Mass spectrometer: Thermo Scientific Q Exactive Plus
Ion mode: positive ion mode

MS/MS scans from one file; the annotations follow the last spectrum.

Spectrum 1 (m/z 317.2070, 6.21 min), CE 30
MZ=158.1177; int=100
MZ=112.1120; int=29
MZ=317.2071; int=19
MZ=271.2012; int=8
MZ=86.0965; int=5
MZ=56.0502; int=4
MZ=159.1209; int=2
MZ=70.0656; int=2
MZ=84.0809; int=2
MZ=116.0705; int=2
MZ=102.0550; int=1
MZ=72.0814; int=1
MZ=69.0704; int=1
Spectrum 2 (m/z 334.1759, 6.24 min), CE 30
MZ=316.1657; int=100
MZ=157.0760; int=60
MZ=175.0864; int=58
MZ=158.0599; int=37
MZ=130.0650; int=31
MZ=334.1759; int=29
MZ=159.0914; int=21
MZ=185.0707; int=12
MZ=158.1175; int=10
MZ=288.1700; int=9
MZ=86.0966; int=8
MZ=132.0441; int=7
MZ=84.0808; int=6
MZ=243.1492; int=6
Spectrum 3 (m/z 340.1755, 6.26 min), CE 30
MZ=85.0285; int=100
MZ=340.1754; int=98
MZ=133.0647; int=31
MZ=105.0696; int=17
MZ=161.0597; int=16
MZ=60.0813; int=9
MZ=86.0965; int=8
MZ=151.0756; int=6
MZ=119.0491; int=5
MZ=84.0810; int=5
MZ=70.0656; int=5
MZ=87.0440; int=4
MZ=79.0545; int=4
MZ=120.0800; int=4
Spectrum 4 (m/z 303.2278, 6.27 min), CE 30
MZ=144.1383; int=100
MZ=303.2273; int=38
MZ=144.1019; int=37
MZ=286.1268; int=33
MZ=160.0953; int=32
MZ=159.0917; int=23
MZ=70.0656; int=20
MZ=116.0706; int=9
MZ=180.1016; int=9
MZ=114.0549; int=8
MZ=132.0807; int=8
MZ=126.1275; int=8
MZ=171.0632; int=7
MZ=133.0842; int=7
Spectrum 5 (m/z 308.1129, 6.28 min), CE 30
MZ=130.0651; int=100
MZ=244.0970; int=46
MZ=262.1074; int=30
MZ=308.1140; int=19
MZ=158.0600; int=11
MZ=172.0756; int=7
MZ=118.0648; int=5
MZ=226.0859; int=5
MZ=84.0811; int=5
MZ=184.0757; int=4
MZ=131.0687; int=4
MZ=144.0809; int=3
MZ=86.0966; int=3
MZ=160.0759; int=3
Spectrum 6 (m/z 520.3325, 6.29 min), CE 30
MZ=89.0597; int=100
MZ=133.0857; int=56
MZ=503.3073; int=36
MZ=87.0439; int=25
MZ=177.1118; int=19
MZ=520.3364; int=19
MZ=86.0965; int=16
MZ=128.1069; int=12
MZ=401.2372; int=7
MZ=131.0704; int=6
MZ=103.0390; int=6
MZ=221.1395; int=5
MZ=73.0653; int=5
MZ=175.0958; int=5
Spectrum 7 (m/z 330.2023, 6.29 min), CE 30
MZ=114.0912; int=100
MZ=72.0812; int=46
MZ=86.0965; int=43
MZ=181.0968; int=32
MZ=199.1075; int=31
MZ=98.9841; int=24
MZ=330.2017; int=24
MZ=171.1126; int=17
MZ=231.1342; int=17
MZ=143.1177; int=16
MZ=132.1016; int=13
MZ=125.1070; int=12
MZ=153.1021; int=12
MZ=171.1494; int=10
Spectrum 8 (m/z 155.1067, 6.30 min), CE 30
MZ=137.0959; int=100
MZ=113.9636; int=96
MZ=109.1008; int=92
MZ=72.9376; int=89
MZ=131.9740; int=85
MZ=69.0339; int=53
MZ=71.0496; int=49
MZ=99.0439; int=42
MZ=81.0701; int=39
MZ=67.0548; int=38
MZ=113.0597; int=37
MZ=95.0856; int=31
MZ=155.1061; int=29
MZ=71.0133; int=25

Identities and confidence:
1 (317.2070): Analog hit: Pro-ile | CCC(C)C(NC(=O)C1CCCN1)C(=O)O | [M+H]+ | delta +88.0524 | +C4H8O2. 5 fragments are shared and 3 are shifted. Formula C15H28N2O5, [M+H]+. The link is tentative.
Peak assignments: m/z 317.2071 precursor; m/z 271.2012 C14H27N2O3+ loss of CH2O2; m/z 158.1177 C8H16NO2+; m/z 116.0705 C5H10NO2+; m/z 86.0965 C5H12N+; m/z 84.0809 C5H10N+; m/z 72.0814 C4H10N+; m/z 70.0656 C4H8N+; m/z 69.0704 C5H9+
2 (334.1759): The ion is C17H24N3O4+. Class: Carboxylic acids and derivatives.
Peak assignments: m/z 334.1759 precursor; m/z 316.1657 C17H22N3O3+ loss of H2O; m/z 288.1700 C16H22N3O2+ loss of CH2O2; m/z 243.1492 C15H19N2O+ loss of C2H5NO3; m/z 185.0707 C11H9N2O+; m/z 175.0864 C10H11N2O+; m/z 159.0914 C10H11N2+; m/z 158.1175 C8H16NO2+; m/z 158.0599 C10H8NO+; m/z 157.0760 C10H9N2+; m/z 132.0441 C8H6NO+; m/z 130.0650 C9H8N+; m/z 86.0966 C5H12N+; m/z 84.0808 C5H10N+
3 (340.1755): The ion is C17H26NO6+. Class: Fatty Acyls.
Peak assignments: m/z 340.1754 precursor; m/z 161.0597 C10H9O2+; m/z 151.0756 C9H11O2+; m/z 133.0647 C9H9O+; m/z 119.0491 C8H7O+; m/z 105.0696 C8H9+; m/z 87.0440 C4H7O2+; m/z 86.0965 C5H12N+; m/z 85.0285 C4H5O2+; m/z 84.0810 C5H10N+; m/z 70.0656 C4H8N+; m/z 60.0813 C3H10N+
4 (303.2278): Likely formula C15H30N2O4 ([M+H]+, ion C15H31N2O4+). Class: Carboxylic acids and derivatives.
Peak assignments: m/z 303.2273 precursor; m/z 159.0917 C10H11N2+; m/z 144.1383 C8H18NO+; m/z 144.1019 C7H14NO2+; m/z 132.0807 C9H10N+; m/z 126.1275 C8H16N+; m/z 116.0706 C5H10NO2+; m/z 114.0549 C5H8NO2+; m/z 70.0656 C4H8N+
5 (308.1129): Likely formula C15H17NO6 ([M+H]+, ion C15H18NO6+).
Peak assignments: m/z 308.1140 precursor; m/z 262.1074 C14H16NO4+ loss of CH2O2; m/z 244.0970 C14H14NO3+ loss of CH2O2 + H2O; m/z 226.0859 C14H12NO2+ loss of CH6O4; m/z 184.0757 C12H10NO+; m/z 172.0756 C11H10NO+; m/z 158.0600 C10H8NO+; m/z 130.0651 C9H8N+; m/z 118.0648 C8H8N+; m/z 84.0811 C5H10N+
6 (520.3325): The ion is C22H50NO12+. Class: Organooxygen compounds.
Peak assignments: m/z 520.3364 precursor; m/z 503.3073 C22H47O12+ loss of NH3; m/z 401.2372 C17H37O10+; m/z 177.1118 C8H17O4+; m/z 175.0958 C8H15O4+; m/z 131.0704 C6H11O3+; m/z 103.0390 C4H7O3+; m/z 89.0597 C4H9O2+; m/z 87.0439 C4H7O2+; m/z 73.0653 C4H9O+
7 (330.2023): The ion is C15H28N3O5+.
Peak assignments: m/z 330.2017 precursor; m/z 231.1342 C10H19N2O4+ loss of C5H9NO; m/z 199.1075 C9H15N2O3+; m/z 181.0968 C9H13N2O2+; m/z 171.1494 C9H19N2O+; m/z 171.1126 C8H15N2O2+; m/z 153.1021 C8H13N2O+; m/z 143.1177 C7H15N2O+; m/z 132.1016 C6H14NO2+; m/z 125.1070 C7H13N2+; m/z 114.0912 C6H12NO+; m/z 86.0965 C5H12N+; m/z 72.0812 C4H10N+
8 (155.1067): Likely formula C9H14O2 ([M+H]+, ion C9H15O2+).
Peak assignments: m/z 155.1061 precursor; m/z 137.0959 C9H13O+ loss of H2O; m/z 113.0597 C6H9O2+ loss of C3H6; m/z 109.1008 C8H13+ loss of CH2O2; m/z 99.0439 C5H7O2+ loss of C4H8; m/z 95.0856 C7H11+ loss of C2H4O2; m/z 81.0701 C6H9+ loss of C3H6O2; m/z 71.0496 C4H7O+ loss of C5H8O; m/z 71.0133 C3H3O2+ loss of C6H12; m/z 69.0339 C4H5O+ loss of C5H10O; m/z 67.0548 C5H7+ loss of C4H8O2
